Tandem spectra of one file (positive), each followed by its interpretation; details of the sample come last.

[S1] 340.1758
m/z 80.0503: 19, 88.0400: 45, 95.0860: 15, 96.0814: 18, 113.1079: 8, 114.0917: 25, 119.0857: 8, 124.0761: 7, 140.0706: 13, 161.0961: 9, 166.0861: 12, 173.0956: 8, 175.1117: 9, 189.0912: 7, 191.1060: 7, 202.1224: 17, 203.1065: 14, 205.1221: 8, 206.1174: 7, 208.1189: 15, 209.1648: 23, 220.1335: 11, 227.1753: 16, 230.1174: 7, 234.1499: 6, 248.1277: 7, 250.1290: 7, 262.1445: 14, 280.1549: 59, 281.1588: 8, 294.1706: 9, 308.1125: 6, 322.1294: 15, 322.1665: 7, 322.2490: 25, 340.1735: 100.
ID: Not annotated. Eluted at 270 s.

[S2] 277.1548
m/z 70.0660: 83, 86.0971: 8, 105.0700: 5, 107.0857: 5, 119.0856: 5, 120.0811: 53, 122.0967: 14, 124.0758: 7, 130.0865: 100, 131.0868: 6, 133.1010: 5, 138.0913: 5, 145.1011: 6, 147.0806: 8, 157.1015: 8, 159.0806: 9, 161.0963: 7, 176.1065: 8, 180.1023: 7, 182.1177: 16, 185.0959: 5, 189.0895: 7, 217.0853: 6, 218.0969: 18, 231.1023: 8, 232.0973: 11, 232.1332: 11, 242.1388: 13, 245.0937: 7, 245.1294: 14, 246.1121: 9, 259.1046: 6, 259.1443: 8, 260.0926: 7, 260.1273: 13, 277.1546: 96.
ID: Ion C15H21N2O3+, likely [M+H]+ of C15H20N2O3; structure open. Eluted at 270 s.
Assigned peaks: 70.0660 C4H8N+; 86.0971 C5H12N+; 105.0700 C8H9+; 107.0857 C8H11+; 119.0856 C9H11+; 120.0811 C8H10N+; 122.0967 C8H12N+; 124.0758 C7H10NO+; 130.0865 C6H12NO2+; 131.0868 C10H11+; 138.0913 C8H12NO+; 145.1011 C11H13+; 147.0806 C10H11O+; 157.1015 C12H13+; 159.0806 C11H11O+; 161.0963 C11H13O+; 180.1023 C10H14NO2+ (C5H7NO lost); 182.1177 C10H16NO2+ (C5H5NO lost); 185.0959 C13H13O+ (C2H8N2O2 lost); 231.1023 C14H15O3+ (CH6N2 lost); 232.0973 C13H14NO3+ (C2H7N lost); 232.1332 C14H18NO2+ (CH3NO lost); 245.1294 C14H17N2O2+ (CH4O lost); 259.1443 C15H19N2O2+ (H2O lost); 277.1546 precursor

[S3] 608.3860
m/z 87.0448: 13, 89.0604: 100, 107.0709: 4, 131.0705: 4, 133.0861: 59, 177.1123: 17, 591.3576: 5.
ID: C26H54O14, [M+NH4]+: HO-PEG13-OH or an isomer (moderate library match). OCCOCCOCCOCCOCCOCCOCCOCCOCCOCCOCCOCCOCCO. Eluted at 272 s.
Assigned peaks: 87.0448 C4H7O2+; 89.0604 C4H9O2+; 177.1123 C8H17O4+

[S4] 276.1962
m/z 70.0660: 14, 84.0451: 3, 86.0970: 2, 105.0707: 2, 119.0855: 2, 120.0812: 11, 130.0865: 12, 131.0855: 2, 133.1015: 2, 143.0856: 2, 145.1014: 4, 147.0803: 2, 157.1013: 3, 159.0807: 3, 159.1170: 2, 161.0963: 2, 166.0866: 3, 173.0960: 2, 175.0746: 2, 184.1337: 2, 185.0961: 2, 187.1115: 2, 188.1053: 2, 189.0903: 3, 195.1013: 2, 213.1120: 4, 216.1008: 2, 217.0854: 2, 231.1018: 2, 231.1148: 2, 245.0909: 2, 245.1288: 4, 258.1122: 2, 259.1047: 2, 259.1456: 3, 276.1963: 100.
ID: The ion is C17H26NO2+. Eluted at 274 s.
Assigned peaks: 70.0660 C4H8N+; 84.0451 C4H6NO+; 86.0970 C5H12N+; 105.0707 C8H9+; 119.0855 C9H11+; 120.0812 C8H10N+; 130.0865 C6H12NO2+; 131.0855 C10H11+; 143.0856 C11H11+; 145.1014 C11H13+; 147.0803 C10H11O+; 157.1013 C12H13+; 159.0807 C11H11O+; 159.1170 C12H15+; 161.0963 C11H13O+; 166.0866 C9H12NO2+; 173.0960 C12H13O+; 184.1337 C10H18NO2+ (C7H8 lost); 187.1115 C13H15O+ (C4H11NO lost); 276.1963 precursor

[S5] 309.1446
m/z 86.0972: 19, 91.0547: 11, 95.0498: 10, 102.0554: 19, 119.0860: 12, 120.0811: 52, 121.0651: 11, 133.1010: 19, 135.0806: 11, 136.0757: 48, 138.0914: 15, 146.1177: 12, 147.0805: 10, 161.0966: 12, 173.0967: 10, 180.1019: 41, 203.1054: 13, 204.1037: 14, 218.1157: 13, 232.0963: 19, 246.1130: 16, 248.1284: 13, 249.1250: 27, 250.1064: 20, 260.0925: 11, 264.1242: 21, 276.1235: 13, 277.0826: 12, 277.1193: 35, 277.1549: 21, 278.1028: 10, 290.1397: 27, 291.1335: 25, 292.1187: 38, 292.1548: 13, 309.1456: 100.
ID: Ion C15H21N2O5+, likely [M+H]+ of C15H20N2O5; structure open. Eluted at 275 s.
Structure candidates for C15H20N2O5 [M+H]+, most likely first: COC(=O)C(Cc1ccccc1)NC(=O)C(N)CCC(=O)O 6%; COC(=O)CC(N)C(=O)NC(Cc1ccccc1)C(=O)OC 5%; COC(=O)C(Cc1ccccc1)NC(=O)CCC(N)C(=O)O (in silico) 3%; something else 86%
Assigned peaks: 86.0972 C5H12N+; 91.0547 C7H7+; 95.0498 C6H7O+; 102.0554 C4H8NO2+; 119.0860 C9H11+; 120.0811 C8H10N+; 121.0651 C8H9O+; 135.0806 C9H11O+; 136.0757 C8H10NO+; 138.0914 C8H12NO+; 146.1177 C7H16NO2+; 147.0805 C10H11O+; 161.0966 C11H13O+; 173.0967 C12H13O+; 180.1019 C10H14NO2+; 246.1130 C14H16NO3+ (CH5NO2 lost); 248.1284 C14H18NO3+ (CH3NO2 lost); 249.1250 C13H17N2O3+ (C2H4O2 lost); 260.0925 C14H14NO4+ (CH7NO lost); 264.1242 C14H18NO4+ (CH3NO lost); 277.1193 C14H17N2O4+ (CH4O lost); 278.1028 C14H16NO5+ (CH5N lost); 292.1187 C15H18NO5+ (NH3 lost); 309.1456 precursor

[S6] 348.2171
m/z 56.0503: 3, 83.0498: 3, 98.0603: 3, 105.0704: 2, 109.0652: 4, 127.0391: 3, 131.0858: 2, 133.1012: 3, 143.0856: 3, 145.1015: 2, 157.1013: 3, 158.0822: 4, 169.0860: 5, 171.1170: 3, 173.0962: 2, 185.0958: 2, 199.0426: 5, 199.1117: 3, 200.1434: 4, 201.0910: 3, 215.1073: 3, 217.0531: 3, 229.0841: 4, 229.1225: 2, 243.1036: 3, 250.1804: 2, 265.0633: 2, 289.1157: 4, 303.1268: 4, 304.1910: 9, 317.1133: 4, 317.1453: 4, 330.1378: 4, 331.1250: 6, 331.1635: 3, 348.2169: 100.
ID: The ion is C20H30NO4+. Eluted at 277 s.
Assigned peaks: 56.0503 C3H6N+; 83.0498 C5H7O+; 98.0603 C5H8NO+; 105.0704 C8H9+; 109.0652 C7H9O+; 127.0391 C6H7O3+; 131.0858 C10H11+; 143.0856 C11H11+; 145.1015 C11H13+; 157.1013 C12H13+; 158.0822 C7H12NO3+; 169.0860 C9H13O3+; 171.1170 C13H15+; 173.0962 C12H13O+; 185.0958 C13H13O+; 199.1117 C14H15O+; 200.1434 C14H18N+; 201.0910 C13H13O2+; 215.1073 C14H15O2+; 229.1225 C15H17O2+; 250.1804 C15H24NO2+ (C5H6O2 lost); 304.1910 C18H26NO3+ (C2H4O lost); 348.2169 precursor

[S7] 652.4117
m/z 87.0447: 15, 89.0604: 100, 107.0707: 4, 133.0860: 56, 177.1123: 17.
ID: Formula C28H58O15, ion [M+NH4]+. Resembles HO-PEG14-OH (OCCOCCOCCOCCOCCOCCOCCOCCOCCOCCOCCOCCOCCOCCO) but not peak for peak; possibly an isomer. Eluted at 278 s.
Assigned peaks: 87.0447 C4H7O2+; 89.0604 C4H9O2+; 177.1123 C8H17O4+

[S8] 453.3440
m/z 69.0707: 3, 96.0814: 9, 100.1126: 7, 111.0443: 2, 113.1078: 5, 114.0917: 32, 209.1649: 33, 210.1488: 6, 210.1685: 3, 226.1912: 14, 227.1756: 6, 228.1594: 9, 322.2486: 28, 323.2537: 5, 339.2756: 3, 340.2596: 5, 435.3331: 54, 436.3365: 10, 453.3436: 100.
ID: The ion is C24H45N4O4+. Class: Lactams. Eluted at 280 s.
Assigned peaks: 69.0707 C5H9+; 96.0814 C6H10N+; 100.1126 C6H14N+; 111.0443 C6H7O2+; 113.1078 C6H13N2+; 114.0917 C6H12NO+; 209.1649 C12H21N2O+; 210.1488 C12H20NO2+; 226.1912 C12H24N3O+; 227.1756 C12H23N2O2+; 228.1594 C12H22NO3+; 339.2756 C18H35N4O2+; 340.2596 C18H34N3O3+; 435.3331 C24H43N4O3+ (H2O lost); 453.3436 precursor

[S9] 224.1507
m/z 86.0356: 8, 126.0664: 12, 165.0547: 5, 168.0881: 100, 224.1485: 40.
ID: Ion C10H18N5O+, likely [M+H]+ of C10H17N5O; structure open. Eluted at 282 s.
Structure candidates for C10H17N5O [M+H]+, most likely first: CC(C)(C)Nc1nc(NC2CC2)nc(=O)[nH]1 49%; C=CCOc1nc(N)nc(NC(C)(C)C)n1 (in silico) 4%; something else 47%
Assigned peaks: 126.0664 C5H8N3O+ (C5H10N2 lost); 168.0881 C6H10N5O+ (C4H8 lost)

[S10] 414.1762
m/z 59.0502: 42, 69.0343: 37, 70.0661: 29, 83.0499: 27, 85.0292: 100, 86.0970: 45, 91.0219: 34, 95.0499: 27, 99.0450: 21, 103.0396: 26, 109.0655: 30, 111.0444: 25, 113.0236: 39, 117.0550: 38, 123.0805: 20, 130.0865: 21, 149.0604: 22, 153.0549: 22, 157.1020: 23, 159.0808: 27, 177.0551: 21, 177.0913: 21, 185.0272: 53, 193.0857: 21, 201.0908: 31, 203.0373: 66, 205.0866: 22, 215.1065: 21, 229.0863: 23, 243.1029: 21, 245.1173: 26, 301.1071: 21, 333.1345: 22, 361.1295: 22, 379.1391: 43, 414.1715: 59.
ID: The ion is C19H28NO9+. Eluted at 283 s.
Assigned peaks: 59.0502 C3H7O+; 69.0343 C4H5O+; 83.0499 C5H7O+; 85.0292 C4H5O2+; 95.0499 C6H7O+; 99.0450 C5H7O2+; 103.0396 C4H7O3+; 109.0655 C7H9O+; 111.0444 C6H7O2+; 113.0236 C5H5O3+; 117.0550 C5H9O3+; 149.0604 C9H9O2+; 153.0549 C8H9O3+; 157.1020 C12H13+; 159.0808 C11H11O+; 177.0551 C10H9O3+; 177.0913 C11H13O2+; 193.0857 C11H13O3+; 201.0908 C13H13O2+; 205.0866 C12H13O3+; 215.1065 C14H15O2+; 245.1173 C15H17O3+; 301.1071 C17H17O5+; 333.1345 C18H21O6+ (CH7NO3 lost); 361.1295 C19H21O7+ (2 H2O + NH3 lost); 379.1391 C19H23O8+ (H2O + NH3 lost)

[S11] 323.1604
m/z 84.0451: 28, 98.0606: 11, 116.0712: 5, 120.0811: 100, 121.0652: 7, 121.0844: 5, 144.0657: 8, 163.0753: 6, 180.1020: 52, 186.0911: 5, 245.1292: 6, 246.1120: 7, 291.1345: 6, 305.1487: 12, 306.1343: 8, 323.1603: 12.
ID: The ion is C16H23N2O5+. Class: Carboxylic acids and derivatives. Eluted at 283 s.
Assigned peaks: 84.0451 C4H6NO+; 98.0606 C5H8NO+; 116.0712 C5H10NO2+; 120.0811 C8H10N+; 121.0652 C8H9O+; 144.0657 C6H10NO3+; 163.0753 C10H11O2+; 180.1020 C10H14NO2+; 186.0911 C12H12NO+; 245.1292 C14H17N2O2+ (C2H6O3 lost); 291.1345 C15H19N2O4+ (CH4O lost); 306.1343 C16H20NO5+ (NH3 lost); 323.1603 precursor

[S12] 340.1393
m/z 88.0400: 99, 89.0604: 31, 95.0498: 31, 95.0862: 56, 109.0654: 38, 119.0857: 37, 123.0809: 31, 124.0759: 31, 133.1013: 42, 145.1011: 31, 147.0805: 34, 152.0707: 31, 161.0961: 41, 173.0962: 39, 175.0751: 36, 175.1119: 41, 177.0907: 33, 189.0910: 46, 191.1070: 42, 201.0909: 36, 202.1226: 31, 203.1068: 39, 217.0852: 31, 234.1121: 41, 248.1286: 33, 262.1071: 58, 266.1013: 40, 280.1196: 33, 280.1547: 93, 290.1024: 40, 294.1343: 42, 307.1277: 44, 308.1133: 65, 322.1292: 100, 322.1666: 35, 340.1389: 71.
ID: Ion C16H22NO7+, likely [M+H]+ of C16H21NO7; structure open. Eluted at 289 s.
Assigned peaks: 88.0400 C3H6NO2+; 89.0604 C4H9O2+; 95.0498 C6H7O+; 95.0862 C7H11+; 109.0654 C7H9O+; 119.0857 C9H11+; 124.0759 C7H10NO+; 145.1011 C11H13+; 147.0805 C10H11O+; 152.0707 C8H10NO2+; 161.0961 C11H13O+; 173.0962 C12H13O+; 175.0751 C11H11O2+; 175.1119 C12H15O+; 177.0907 C11H13O2+; 189.0910 C12H13O2+; 191.1070 C12H15O2+; 201.0909 C13H13O2+; 202.1226 C13H16NO+; 203.1068 C13H15O2+; 248.1286 C14H18NO3+ (C2H4O4 lost); 280.1196 C14H18NO5+ (C2H4O2 lost); 290.1024 C15H16NO5+ (CH6O2 lost); 294.1343 C15H20NO5+ (CH2O2 lost); 308.1133 C15H18NO6+ (CH4O lost); 322.1292 C16H20NO6+ (H2O lost); 340.1389 precursor

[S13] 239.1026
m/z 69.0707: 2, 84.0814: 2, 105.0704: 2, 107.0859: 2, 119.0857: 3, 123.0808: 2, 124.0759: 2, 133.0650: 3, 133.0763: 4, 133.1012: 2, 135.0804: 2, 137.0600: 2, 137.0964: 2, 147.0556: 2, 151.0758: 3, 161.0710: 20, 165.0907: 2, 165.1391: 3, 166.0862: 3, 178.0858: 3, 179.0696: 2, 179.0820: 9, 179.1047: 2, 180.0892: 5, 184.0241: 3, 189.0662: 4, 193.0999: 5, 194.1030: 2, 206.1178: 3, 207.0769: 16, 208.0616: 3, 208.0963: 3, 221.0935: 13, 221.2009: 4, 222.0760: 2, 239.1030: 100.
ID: Ion C11H15N2O4+, likely [M+H]+ of C11H14N2O4; structure open. Eluted at 292 s.
Structure candidates for C11H14N2O4 [M+H]+, most likely first: 3-[5-(3-methoxy-3-oxopropyl)pyrazin-2-yl]propanoic acid, COC(=O)CCc1cnc(CCC(=O)O)cn1 11%; something else 89%
Assigned peaks: 69.0707 C5H9+; 84.0814 C5H10N+; 105.0704 C8H9+; 107.0859 C8H11+; 119.0857 C9H11+; 124.0759 C7H10NO+; 133.0650 C9H9O+; 133.0763 C8H9N2+; 135.0804 C9H11O+; 137.0600 C8H9O2+; 137.0964 C9H13O+; 147.0556 C8H7N2O+ (C3H8O3 lost); 151.0758 C9H11O2+ (C2H4N2O2 lost); 161.0710 C9H9N2O+ (C2H6O3 lost); 165.0907 C10H13O2+ (CH2N2O2 lost); 166.0862 C9H12NO2+ (C2H3NO2 lost); 178.0858 C10H12NO2+ (CH3NO2 lost); 179.0820 C9H11N2O2+ (C2H4O2 lost); 180.0892 C9H12N2O2+•; 189.0662 C10H9N2O2+ (CH6O2 lost); 207.0769 C10H11N2O3+ (CH4O lost); 208.0616 C10H10NO4+ (CH5N lost); 221.0935 C11H13N2O3+ (H2O lost); 222.0760 C11H12NO4+ (NH3 lost); 239.1030 precursor

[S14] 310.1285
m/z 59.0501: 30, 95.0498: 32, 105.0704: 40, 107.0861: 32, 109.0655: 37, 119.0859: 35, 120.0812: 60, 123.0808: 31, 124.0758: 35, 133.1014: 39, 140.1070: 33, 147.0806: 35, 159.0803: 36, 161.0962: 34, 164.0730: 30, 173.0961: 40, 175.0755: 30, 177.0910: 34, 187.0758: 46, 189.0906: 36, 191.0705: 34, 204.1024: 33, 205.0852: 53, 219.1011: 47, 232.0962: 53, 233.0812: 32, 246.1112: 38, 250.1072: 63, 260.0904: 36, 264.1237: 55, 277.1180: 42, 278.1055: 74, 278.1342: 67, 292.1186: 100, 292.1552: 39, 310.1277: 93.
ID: The ion is C15H20NO6+. Eluted at 293 s.
Assigned peaks: 59.0501 C3H7O+; 95.0498 C6H7O+; 105.0704 C8H9+; 107.0861 C8H11+; 109.0655 C7H9O+; 119.0859 C9H11+; 120.0812 C8H10N+; 124.0758 C7H10NO+; 140.1070 C8H14NO+; 147.0806 C10H11O+; 159.0803 C11H11O+; 161.0962 C11H13O+; 173.0961 C12H13O+; 175.0755 C11H11O2+; 177.0910 C11H13O2+; 187.0758 C12H11O2+; 189.0906 C12H13O2+; 191.0705 C11H11O3+; 204.1024 C12H14NO2+; 233.0812 C13H13O4+ (C2H7NO2 lost); 250.1072 C13H16NO4+ (C2H4O2 lost); 264.1237 C14H18NO4+ (CH2O2 lost); 292.1186 C15H18NO5+ (H2O lost); 310.1277 precursor

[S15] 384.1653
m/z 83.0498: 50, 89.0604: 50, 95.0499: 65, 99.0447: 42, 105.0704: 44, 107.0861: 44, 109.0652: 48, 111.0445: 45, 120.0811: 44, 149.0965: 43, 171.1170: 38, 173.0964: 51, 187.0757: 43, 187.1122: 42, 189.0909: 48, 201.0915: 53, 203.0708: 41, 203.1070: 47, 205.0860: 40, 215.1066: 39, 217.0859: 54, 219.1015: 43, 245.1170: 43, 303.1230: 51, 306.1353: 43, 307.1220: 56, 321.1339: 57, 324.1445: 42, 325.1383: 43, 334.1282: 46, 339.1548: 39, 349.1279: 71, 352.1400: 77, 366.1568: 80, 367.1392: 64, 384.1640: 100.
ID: The ion is C18H26NO8+. Eluted at 295 s.
Assigned peaks: 83.0498 C5H7O+; 89.0604 C4H9O2+; 95.0499 C6H7O+; 99.0447 C5H7O2+; 105.0704 C8H9+; 107.0861 C8H11+; 109.0652 C7H9O+; 111.0445 C6H7O2+; 149.0965 C10H13O+; 171.1170 C13H15+; 173.0964 C12H13O+; 187.0757 C12H11O2+; 187.1122 C13H15O+; 189.0909 C12H13O2+; 201.0915 C13H13O2+; 203.0708 C12H11O3+; 203.1070 C13H15O2+; 205.0860 C12H13O3+; 215.1066 C14H15O2+; 217.0859 C13H13O3+; 219.1015 C13H15O3+; 245.1170 C15H17O3+; 303.1230 C17H19O5+ (CH7NO3 lost); 306.1353 C16H20NO5+ (C2H6O3 lost); 321.1339 C17H21O6+ (CH5NO2 lost); 324.1445 C16H22NO6+ (C2H4O2 lost); 352.1400 C17H22NO7+ (CH4O lost); 366.1568 C18H24NO7+ (H2O lost); 367.1392 C18H23O8+ (NH3 lost); 384.1640 precursor

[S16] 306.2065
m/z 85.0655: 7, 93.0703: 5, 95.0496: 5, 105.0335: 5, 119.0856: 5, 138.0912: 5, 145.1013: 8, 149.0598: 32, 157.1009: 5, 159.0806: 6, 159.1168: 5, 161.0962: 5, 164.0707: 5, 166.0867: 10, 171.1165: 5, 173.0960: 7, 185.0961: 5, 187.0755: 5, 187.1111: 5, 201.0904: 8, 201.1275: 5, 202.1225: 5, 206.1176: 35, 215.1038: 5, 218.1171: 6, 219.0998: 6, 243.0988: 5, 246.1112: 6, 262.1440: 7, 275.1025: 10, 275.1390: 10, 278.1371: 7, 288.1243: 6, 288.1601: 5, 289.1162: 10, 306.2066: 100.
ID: The ion is C18H28NO3+. Eluted at 298 s.
Assigned peaks: 85.0655 C5H9O+; 93.0703 C7H9+; 95.0496 C6H7O+; 105.0335 C7H5O+; 119.0856 C9H11+; 138.0912 C8H12NO+; 145.1013 C11H13+; 149.0598 C9H9O2+; 157.1009 C12H13+; 159.0806 C11H11O+; 159.1168 C12H15+; 161.0962 C11H13O+; 164.0707 C9H10NO2+; 166.0867 C9H12NO2+; 171.1165 C13H15+; 173.0960 C12H13O+; 201.1275 C14H17O+; 202.1225 C13H16NO+; 206.1176 C12H16NO2+; 262.1440 C15H20NO3+ (C3H8 lost); 306.2066 precursor

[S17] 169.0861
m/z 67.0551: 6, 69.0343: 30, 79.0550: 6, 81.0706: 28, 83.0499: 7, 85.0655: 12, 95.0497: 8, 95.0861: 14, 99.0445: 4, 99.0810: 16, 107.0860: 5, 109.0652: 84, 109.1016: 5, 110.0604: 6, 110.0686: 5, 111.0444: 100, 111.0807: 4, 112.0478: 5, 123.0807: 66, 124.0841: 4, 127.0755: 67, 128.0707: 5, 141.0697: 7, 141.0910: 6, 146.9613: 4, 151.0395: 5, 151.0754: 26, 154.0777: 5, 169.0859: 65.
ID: No annotation. Eluted at 303 s.

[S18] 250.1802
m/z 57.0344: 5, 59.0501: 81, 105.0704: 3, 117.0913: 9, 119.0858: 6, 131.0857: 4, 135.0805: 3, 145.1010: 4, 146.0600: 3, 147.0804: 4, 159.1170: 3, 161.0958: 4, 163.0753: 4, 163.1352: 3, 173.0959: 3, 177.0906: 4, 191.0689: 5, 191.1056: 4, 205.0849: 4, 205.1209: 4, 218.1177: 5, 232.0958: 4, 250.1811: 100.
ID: The ion is C15H24NO2+. Eluted at 303 s.
Assigned peaks: 57.0344 C3H5O+; 59.0501 C3H7O+; 105.0704 C8H9+; 117.0913 C6H13O2+; 119.0858 C9H11+; 131.0857 C10H11+; 135.0805 C9H11O+; 145.1010 C11H13+; 147.0804 C10H11O+; 159.1170 C12H15+ (C3H9NO2 lost); 161.0958 C11H13O+ (C4H11NO lost); 163.0753 C10H11O2+ (C5H13N lost); 173.0959 C12H13O+ (C3H11NO lost); 177.0906 C11H13O2+ (C4H11N lost); 250.1811 precursor

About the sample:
Source given for the study: environmental samples
Preparation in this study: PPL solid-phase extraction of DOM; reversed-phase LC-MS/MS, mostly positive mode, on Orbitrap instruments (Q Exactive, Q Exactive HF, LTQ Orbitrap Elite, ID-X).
Run details: extract: PPL solid-phase extraction; material: algae extract 15% in marine DOM; method: laboratory 12
Dataset: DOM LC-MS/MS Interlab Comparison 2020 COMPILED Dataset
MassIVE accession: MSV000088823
